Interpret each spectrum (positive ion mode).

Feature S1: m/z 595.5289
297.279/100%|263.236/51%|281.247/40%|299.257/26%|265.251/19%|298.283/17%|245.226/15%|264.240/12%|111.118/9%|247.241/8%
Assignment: The ion is C37H71O5+. Class: Fatty Acyls. Confidence 0.96. Observed at 10.2 min.
Peak formulas, by exact mass: 111.118 C8H15+; 245.226 C18H29+; 247.241 C18H31+; 263.236 C18H31O+; 265.251 C18H33O+; 281.247 C18H33O2+; 297.279 C19H37O2+; 299.257 C18H35O3+

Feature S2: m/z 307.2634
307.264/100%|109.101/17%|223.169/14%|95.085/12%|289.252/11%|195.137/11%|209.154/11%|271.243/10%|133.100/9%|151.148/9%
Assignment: Tentative: FA 20:3 (C20H34O2, [M+H]+). Observed at 9.8 min.
Peak formulas, by exact mass: 95.085 C7H11+; 109.101 C8H13+; 151.148 C11H19+; 195.137 C12H19O2+; 209.154 C13H21O2+; 223.169 C14H23O2+; 271.243 C20H31+; 289.252 C20H33O+; 307.264 precursor

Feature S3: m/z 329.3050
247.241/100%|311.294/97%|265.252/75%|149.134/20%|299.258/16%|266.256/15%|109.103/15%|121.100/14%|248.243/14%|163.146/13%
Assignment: C20H41O3+; most likely C20H40O3 as [M+H]+. No structure assigned. Class: Fatty Acyls. Confidence 0.95. Observed at 10.0 min.
Chance of each structure for C20H40O3 [M+H]+: 0.09 ethyl 12-hydroxyoctadecanoate, CCCCCCC(O)CCCCCCCCCCC(=O)OCC; 0.07 ethyl 10-hydroxyoctadecanoate, CCCCCCCCC(O)CCCCCCCCC(=O)OCC; 0.06 ethyl 9-hydroxyoctadecanoate, CCCCCCCCCC(O)CCCCCCCC(=O)OCC; 0.78 none of these
Peak formulas, by exact mass: 121.100 C9H13+; 247.241 C18H31+; 265.252 C18H33O+; 299.258 C18H35O3+; 311.294 C20H39O2+

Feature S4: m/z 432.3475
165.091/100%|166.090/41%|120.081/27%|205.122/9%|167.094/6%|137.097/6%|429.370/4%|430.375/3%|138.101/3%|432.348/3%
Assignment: N-Stearoyl phenylalanine, CCCCCCCCCCCCCCCCCC(=O)NC(Cc1ccccc1)C(=O)O or a close isomer (C27H45NO3, [M+H]+). Class: Carboxylic acids and derivatives. Confidence 0.94. Observed at 10.7 min.
Chance of each structure for C27H45NO3 [M+H]+: 0.94 N-Stearoyl phenylalanine, CCCCCCCCCCCCCCCCCC(=O)NC(Cc1ccccc1)C(=O)O; 0.06 none of these
Peak formulas, by exact mass: 120.081 C8H10N+; 137.097 C9H13O+; 165.091 C10H13O2+; 205.122 C13H17O2+; 432.348 precursor

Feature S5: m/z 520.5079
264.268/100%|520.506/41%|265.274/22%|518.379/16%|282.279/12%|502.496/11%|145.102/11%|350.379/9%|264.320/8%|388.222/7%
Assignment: Fragments are those of a ceramide. Mass fits Cer 18:1;O2/16:0, C34H67NO3, as [M+H-H2O]+. Observed at 10.1 min.
Peak formulas, by exact mass: 145.102 C11H13+; 264.268 C18H34N+; 282.279 C18H36NO+; 350.379 C24H48N+; 502.496 C34H64NO+; 520.506 precursor

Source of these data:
Species: Homo sapiens
Instrument: maXis
Study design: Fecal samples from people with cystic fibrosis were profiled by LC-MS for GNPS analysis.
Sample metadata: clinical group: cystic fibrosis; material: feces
Data set: CF Fecal study
